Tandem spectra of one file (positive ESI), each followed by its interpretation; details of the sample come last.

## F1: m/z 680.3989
m/z=483.310 height=999 ann=C30H43O5+ (loss of C6H15NO6)
m/z=465.299 height=257
m/z=447.289 height=71
m/z=441.298 height=51
m/z=423.288 height=46 ann=C28H39O3+
m/z=405.279 height=65
m/z=189.127 height=46 ann=C13H17O+
m/z=175.111 height=40 ann=C12H15O+
m/z=123.080 height=400 ann=C8H11O+
Call: Ion C36H58NO11+, likely [M+NH4]+ of C36H54O11; structure open. Retention 348 s.
Possible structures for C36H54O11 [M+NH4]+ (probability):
- PicfeltarraeninX, CC(C)C1=CC(=O)C(C)(C2C(O)CC3(C)C4CC=C5C(CC(OC6OC(CO)C(O)C(O)C6O)C(O)C5(C)C)C4(C)C(=O)CC23C)O1 0.06
- C=C(C)C=CC(O)C(C)(O)C1C(O)CC2(C)C3CC=C4C(CC(OC5OC(CO)C(O)C(O)C5O)C(=O)C4(C)C)C3(C)C(=O)CC12C (in silico) 0.05
- CC(C)(O)CCC(=O)C(C)(O)C1CCC2(C)C3CC=C4C(C=C(OC5OC(CO)C(O)C(O)C5O)C(=O)C4(C)C)C3(C)C(=O)CC12C 0.04
- other 0.85

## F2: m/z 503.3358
m/z=503.336 height=999 ann=C30H47O6+ precursor
m/z=401.267 height=126 ann=C25H37O4+ (loss of C5H10O2)
m/z=383.257 height=195 ann=C25H35O3+ (loss of C5H12O3)
m/z=365.247 height=124
m/z=355.263 height=84 ann=C24H35O2+ (loss of C6H12O4)
m/z=341.247 height=76 ann=C23H33O2+ (loss of C7H14O4)
m/z=337.252 height=62 ann=C24H33O+ (loss of C6H14O5)
m/z=327.231 height=261 ann=C22H31O2+ (loss of C8H16O4)
m/z=309.221 height=185 ann=C22H29O+ (loss of C8H18O5)
m/z=287.200 height=87 ann=C19H27O2+
m/z=217.122 height=64 ann=C14H17O2+
m/z=189.127 height=104 ann=C13H17O+
m/z=137.060 height=81 ann=C8H9O2+
m/z=121.101 height=134 ann=C9H13+
Call: Ion formula probably C30H47O6+. Retention 353 s.

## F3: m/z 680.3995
m/z=483.310 height=999 ann=C30H43O5+ (loss of C6H15NO6)
m/z=465.300 height=446
m/z=447.289 height=146
m/z=423.290 height=79 ann=C28H39O3+
m/z=405.280 height=121
m/z=189.127 height=73 ann=C13H17O+
m/z=147.116 height=60 ann=C11H15+
m/z=123.080 height=368 ann=C8H11O+
Call: Ion C36H58NO11+, likely [M+NH4]+ of C36H54O11; structure open. Retention 349 s.
Possible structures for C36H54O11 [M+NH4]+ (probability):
- PicfeltarraeninX, CC(C)C1=CC(=O)C(C)(C2C(O)CC3(C)C4CC=C5C(CC(OC6OC(CO)C(O)C(O)C6O)C(O)C5(C)C)C4(C)C(=O)CC23C)O1 0.06
- C=C(C)C=CC(O)C(C)(O)C1C(O)CC2(C)C3CC=C4C(CC(OC5OC(CO)C(O)C(O)C5O)C(=O)C4(C)C)C3(C)C(=O)CC12C (in silico) 0.05
- CC(C)(O)CCC(=O)C(C)(O)C1CCC2(C)C3CC=C4C(C=C(OC5OC(CO)C(O)C(O)C5O)C(=O)C4(C)C)C3(C)C(=O)CC12C 0.04
- other 0.85

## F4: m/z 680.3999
m/z=483.310 height=999 ann=C30H43O5+ (loss of C6H15NO6)
m/z=465.299 height=314
m/z=447.289 height=88
m/z=423.289 height=66 ann=C28H39O3+
m/z=405.278 height=73
m/z=189.127 height=63 ann=C13H17O+
m/z=147.117 height=54 ann=C11H15+
m/z=123.080 height=472 ann=C8H11O+
Call: Ion C36H58NO11+, likely [M+NH4]+ of C36H54O11; structure open. Retention 347 s.
Possible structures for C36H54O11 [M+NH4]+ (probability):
- PicfeltarraeninX, CC(C)C1=CC(=O)C(C)(C2C(O)CC3(C)C4CC=C5C(CC(OC6OC(CO)C(O)C(O)C6O)C(O)C5(C)C)C4(C)C(=O)CC23C)O1 0.06
- C=C(C)C=CC(O)C(C)(O)C1C(O)CC2(C)C3CC=C4C(CC(OC5OC(CO)C(O)C(O)C5O)C(=O)C4(C)C)C3(C)C(=O)CC12C (in silico) 0.05
- CC(C)(O)CCC(=O)C(C)(O)C1CCC2(C)C3CC=C4C(C=C(OC5OC(CO)C(O)C(O)C5O)C(=O)C4(C)C)C3(C)C(=O)CC12C 0.04
- other 0.85

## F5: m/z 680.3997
m/z=483.310 height=999 ann=C30H43O5+ (loss of C6H15NO6)
m/z=465.299 height=328
m/z=447.289 height=103
m/z=441.299 height=73 ann=C28H41O4+
m/z=423.288 height=99 ann=C28H39O3+
m/z=405.278 height=128
m/z=189.127 height=92 ann=C13H17O+
m/z=175.111 height=51 ann=C12H15O+
m/z=149.096 height=41 ann=C10H13O+
m/z=147.117 height=65 ann=C11H15+
m/z=123.080 height=397 ann=C8H11O+
Call: Ion C36H58NO11+, likely [M+NH4]+ of C36H54O11; structure open. Retention 351 s.
Possible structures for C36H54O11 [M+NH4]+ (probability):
- PicfeltarraeninX, CC(C)C1=CC(=O)C(C)(C2C(O)CC3(C)C4CC=C5C(CC(OC6OC(CO)C(O)C(O)C6O)C(O)C5(C)C)C4(C)C(=O)CC23C)O1 0.06
- C=C(C)C=CC(O)C(C)(O)C1C(O)CC2(C)C3CC=C4C(CC(OC5OC(CO)C(O)C(O)C5O)C(=O)C4(C)C)C3(C)C(=O)CC12C (in silico) 0.05
- CC(C)(O)CCC(=O)C(C)(O)C1CCC2(C)C3CC=C4C(C=C(OC5OC(CO)C(O)C(O)C5O)C(=O)C4(C)C)C3(C)C(=O)CC12C 0.04
- other 0.85

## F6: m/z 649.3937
m/z=469.329 height=156 ann=C30H45O4+ (loss of C6H12O6)
m/z=468.076 height=47
m/z=451.320 height=155 ann=C30H43O3+ (loss of C6H14O7)
m/z=433.311 height=52
m/z=311.237 height=49 ann=C22H31O+
m/z=309.222 height=50 ann=C22H29O+
m/z=217.158 height=60 ann=C15H21O+
m/z=185.117 height=100 ann=C10H17O3+
m/z=167.107 height=112 ann=C10H15O2+
m/z=123.081 height=73 ann=C8H11O+
m/z=121.101 height=51 ann=C9H13+
m/z=113.096 height=999 ann=C7H13O+
m/z=95.086 height=95 ann=C7H11+
m/z=85.872 height=41
Call: Ion formula C36H57O10+; adduct and structure open. Class: Steroids and steroid derivatives. Retention 350 s.

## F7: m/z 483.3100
m/z=483.310 height=999 ann=C30H43O5+ precursor
m/z=465.299 height=116 ann=C30H41O4+ (loss of H2O)
m/z=423.289 height=62 ann=C28H39O3+ (loss of C2H4O2)
m/z=189.127 height=73 ann=C13H17O+
m/z=149.096 height=68 ann=C10H13O+
m/z=147.117 height=45 ann=C11H15+
m/z=123.080 height=960 ann=C8H11O+
Call: Ion formula C30H43O5+; adduct and structure open. Retention 352 s.

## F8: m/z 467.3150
m/z=467.315 height=999 ann=C30H43O4+ precursor
m/z=449.304 height=340 ann=C30H41O3+ (loss of H2O)
m/z=425.305 height=130 ann=C28H41O3+ (loss of C2H2O)
m/z=407.294 height=206 ann=C28H39O2+ (loss of C2H4O2)
m/z=389.283 height=112 ann=C28H37O+ (loss of C2H6O3)
m/z=263.179 height=142 ann=C20H23+
m/z=189.127 height=389 ann=C13H17O+
m/z=147.117 height=210 ann=C11H15+
m/z=135.080 height=110 ann=C9H11O+
m/z=127.112 height=144 ann=C8H15O+
m/z=125.096 height=112 ann=C8H13O+
m/z=109.101 height=156 ann=C8H13+
m/z=107.086 height=122 ann=C8H11+
m/z=69.070 height=178 ann=C5H9+
Call: Ion formula C30H43O4+; adduct and structure open. Retention 352 s.

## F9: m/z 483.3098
m/z=483.310 height=999 ann=C30H43O5+ precursor
m/z=465.300 height=260 ann=C30H41O4+ (loss of H2O)
m/z=447.289 height=81 ann=C30H39O3+ (loss of 2 H2O)
m/z=441.300 height=36 ann=C28H41O4+ (loss of C2H2O)
m/z=423.289 height=41 ann=C28H39O3+ (loss of C2H4O2)
m/z=405.279 height=47 ann=C28H37O2+ (loss of C2H6O3)
m/z=323.200 height=29 ann=C22H27O2+ (loss of C8H16O3)
m/z=189.127 height=75 ann=C13H17O+
m/z=149.096 height=34 ann=C10H13O+
m/z=135.080 height=27 ann=C9H11O+
m/z=125.096 height=42 ann=C8H13O+
m/z=123.080 height=477 ann=C8H11O+
m/z=113.096 height=28 ann=C7H13O+
m/z=95.086 height=27 ann=C7H11+
Call: Ion formula C30H43O5+; adduct and structure open. Retention 356 s.

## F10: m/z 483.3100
m/z=483.310 height=999 ann=C30H43O5+ precursor
m/z=465.299 height=120 ann=C30H41O4+ (loss of H2O)
m/z=447.288 height=36 ann=C30H39O3+ (loss of 2 H2O)
m/z=423.289 height=38 ann=C28H39O3+ (loss of C2H4O2)
m/z=405.278 height=38 ann=C28H37O2+ (loss of C2H6O3)
m/z=189.127 height=78 ann=C13H17O+
m/z=149.096 height=48 ann=C10H13O+
m/z=147.117 height=39 ann=C11H15+
m/z=123.080 height=845 ann=C8H11O+
m/z=83.050 height=34 ann=C5H7O+
Call: Ion formula C30H43O5+; adduct and structure open. Class: Steroids and steroid derivatives. Retention 351 s.

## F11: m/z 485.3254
m/z=485.325 height=999 ann=C30H45O5+ precursor
m/z=467.315 height=568 ann=C30H43O4+ (loss of H2O)
m/z=449.305 height=79 ann=C30H41O3+ (loss of 2 H2O)
m/z=341.211 height=78 ann=C22H29O3+ (loss of C8H16O2)
m/z=323.199 height=113
m/z=189.127 height=233 ann=C13H17O+
m/z=151.112 height=133 ann=C10H15O+
m/z=147.117 height=113 ann=C11H15+
m/z=135.080 height=149 ann=C9H11O+
m/z=127.112 height=308 ann=C8H15O+
m/z=125.096 height=199 ann=C8H13O+
m/z=109.101 height=228 ann=C8H13+
m/z=107.086 height=74 ann=C8H11+
m/z=69.070 height=153 ann=C5H9+
Call: Ion formula C30H45O5+; adduct and structure open. Retention 356 s.

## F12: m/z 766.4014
m/z=713.349 height=222
m/z=695.342 height=617 ann=C39H51O11+ (loss of H9NO3)
m/z=483.310 height=828 ann=C30H43O5+
m/z=465.299 height=895 ann=C30H41O4+
m/z=447.288 height=348 ann=C30H39O3+
m/z=317.210 height=210 ann=C20H29O3+
m/z=299.200 height=346 ann=C20H27O2+
m/z=189.127 height=190 ann=C13H17O+
m/z=149.096 height=181 ann=C10H13O+
m/z=127.039 height=449 ann=C6H7O3+
m/z=123.080 height=999 ann=C8H11O+
m/z=109.029 height=324 ann=C6H5O2+
m/z=95.049 height=285 ann=C6H7O+
m/z=85.029 height=177 ann=C4H5O2+
Call: Ion C39H60NO14+, likely [M+NH4]+ of C39H56O14; structure open. Class: Steroids and steroid derivatives. Retention 355 s.

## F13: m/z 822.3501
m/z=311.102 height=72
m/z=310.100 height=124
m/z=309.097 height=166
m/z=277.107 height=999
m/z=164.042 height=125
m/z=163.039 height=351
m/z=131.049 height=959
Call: Unknown. Retention 351 s.

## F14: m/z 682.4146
m/z=485.326 height=999 ann=C30H45O5+ (loss of C6H15NO6)
m/z=467.315 height=826
m/z=449.305 height=333
m/z=389.282 height=160
m/z=341.210 height=109 ann=C22H29O3+
m/z=217.159 height=121 ann=C15H21O+
m/z=215.142 height=121 ann=C15H19O+
m/z=191.143 height=144 ann=C13H19O+
m/z=189.127 height=892 ann=C13H17O+
m/z=171.117 height=102 ann=C13H15+
m/z=147.117 height=188 ann=C11H15+
m/z=125.096 height=135 ann=C8H13O+
m/z=109.101 height=165 ann=C8H13+
m/z=95.086 height=111 ann=C7H11+
Call: Ion C36H60NO11+, likely [M+NH4]+ of C36H56O11; structure open. Retention 353 s.

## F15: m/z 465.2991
m/z=465.299 height=999 ann=C30H41O4+ precursor
m/z=447.288 height=196 ann=C30H39O3+ (loss of H2O)
m/z=423.288 height=113 ann=C28H39O3+ (loss of C2H2O)
m/z=405.278 height=150 ann=C28H37O2+ (loss of C2H4O2)
m/z=387.267 height=64 ann=C28H35O+ (loss of C2H6O3)
m/z=305.190 height=63 ann=C22H25O+ (loss of C8H16O3)
m/z=263.179 height=87 ann=C20H23+
m/z=189.127 height=203 ann=C13H17O+
m/z=149.096 height=70 ann=C10H13O+
m/z=147.117 height=147 ann=C11H15+
m/z=135.080 height=64 ann=C9H11O+
m/z=123.080 height=351 ann=C8H11O+
m/z=107.086 height=67 ann=C8H11+
m/z=95.049 height=107 ann=C6H7O+
Call: Ion formula C30H41O4+; adduct and structure open. Retention 347 s.

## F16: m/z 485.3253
m/z=485.325 height=999 ann=C30H45O5+ precursor
m/z=467.315 height=433 ann=C30H43O4+ (loss of H2O)
m/z=449.304 height=115 ann=C30H41O3+ (loss of 2 H2O)
m/z=407.292 height=71
m/z=341.211 height=82 ann=C22H29O3+ (loss of C8H16O2)
m/z=323.201 height=76 ann=C22H27O2+ (loss of C8H18O3)
m/z=189.127 height=235 ann=C13H17O+
m/z=151.112 height=108 ann=C10H15O+
m/z=147.116 height=103 ann=C11H15+
m/z=135.080 height=139 ann=C9H11O+
m/z=127.112 height=234 ann=C8H15O+
m/z=125.096 height=136 ann=C8H13O+
m/z=109.101 height=152 ann=C8H13+
m/z=69.070 height=108 ann=C5H9+
Call: Ion formula C30H45O5+; adduct and structure open. Class: Steroids and steroid derivatives. Retention 354 s.

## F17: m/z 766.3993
m/z=483.310 height=999 ann=C30H43O5+
m/z=465.300 height=534 ann=C30H41O4+
m/z=447.290 height=64 ann=C30H39O3+
m/z=423.288 height=58 ann=C28H39O3+
m/z=405.278 height=97 ann=C28H37O2+
m/z=231.049 height=66 ann=C9H11O7+
m/z=189.127 height=68 ann=C13H17O+
m/z=145.049 height=72 ann=C6H9O4+
m/z=127.039 height=193 ann=C6H7O3+
m/z=123.080 height=310 ann=C8H11O+
m/z=109.028 height=83 ann=C6H5O2+
m/z=105.018 height=86 ann=C3H5O4+
m/z=97.029 height=55 ann=C5H5O2+
m/z=85.029 height=119 ann=C4H5O2+
Call: Ion C39H60NO14+, likely [M+NH4]+ of C39H56O14; structure open. Class: Steroids and steroid derivatives. Retention 347 s.

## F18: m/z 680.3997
m/z=483.310 height=999 ann=C30H43O5+ (loss of C6H15NO6)
m/z=465.300 height=280
m/z=447.289 height=100
m/z=441.301 height=67 ann=C28H41O4+
m/z=423.291 height=97 ann=C28H39O3+
m/z=405.277 height=88
m/z=189.128 height=45 ann=C13H17O+
m/z=149.096 height=49 ann=C10H13O+
m/z=147.117 height=59 ann=C11H15+
m/z=123.080 height=363 ann=C8H11O+
Call: Ion C36H58NO11+, likely [M+NH4]+ of C36H54O11; structure open. Retention 352 s.
Possible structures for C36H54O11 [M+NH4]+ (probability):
- PicfeltarraeninX, CC(C)C1=CC(=O)C(C)(C2C(O)CC3(C)C4CC=C5C(CC(OC6OC(CO)C(O)C(O)C6O)C(O)C5(C)C)C4(C)C(=O)CC23C)O1 0.06
- C=C(C)C=CC(O)C(C)(O)C1C(O)CC2(C)C3CC=C4C(CC(OC5OC(CO)C(O)C(O)C5O)C(=O)C4(C)C)C3(C)C(=O)CC12C (in silico) 0.05
- CC(C)(O)CCC(=O)C(C)(O)C1CCC2(C)C3CC=C4C(C=C(OC5OC(CO)C(O)C(O)C5O)C(=O)C4(C)C)C3(C)C(=O)CC12C 0.04
- other 0.85

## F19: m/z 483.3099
m/z=483.310 height=999 ann=C30H43O5+ precursor
m/z=465.299 height=198 ann=C30H41O4+ (loss of H2O)
m/z=447.288 height=45 ann=C30H39O3+ (loss of 2 H2O)
m/z=189.127 height=130 ann=C13H17O+
m/z=187.111 height=45 ann=C13H15O+
m/z=149.096 height=50 ann=C10H13O+
m/z=147.117 height=65 ann=C11H15+
m/z=135.080 height=51 ann=C9H11O+
m/z=125.096 height=42 ann=C8H13O+
m/z=123.080 height=942 ann=C8H11O+
m/z=95.049 height=60 ann=C6H7O+
Call: Ion formula C30H43O5+; adduct and structure open. Retention 350 s.

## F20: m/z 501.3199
m/z=483.310 height=999 ann=C30H43O5+ (loss of H2O)
m/z=465.299 height=566 ann=C30H41O4+ (loss of 2 H2O)
m/z=447.289 height=202 ann=C30H39O3+ (loss of 3 H2O)
m/z=441.301 height=173 ann=C28H41O4+ (loss of C2H4O2)
m/z=423.289 height=252 ann=C28H39O3+ (loss of C2H6O3)
m/z=405.278 height=292 ann=C28H37O2+ (loss of C2H8O4)
m/z=335.220 height=210
m/z=323.201 height=158 ann=C22H27O2+ (loss of C8H18O4)
m/z=189.127 height=524 ann=C13H17O+
m/z=175.112 height=228 ann=C12H15O+
m/z=149.096 height=191 ann=C10H13O+
m/z=147.117 height=308 ann=C11H15+
m/z=123.080 height=870 ann=C8H11O+
m/z=83.050 height=327 ann=C5H7O+
Call: Ion C30H45O6+, likely [M+H]+ of C30H44O6; structure open. Class: Steroids and steroid derivatives. Retention 348 s.

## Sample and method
Organism or sample type: Veronicastrum virginicum
MS platform: Orbitrap Fusion
Material: stem
Setting: botanical garden, adult live plants
Study: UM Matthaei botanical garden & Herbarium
Tags: Plant peptides
Repository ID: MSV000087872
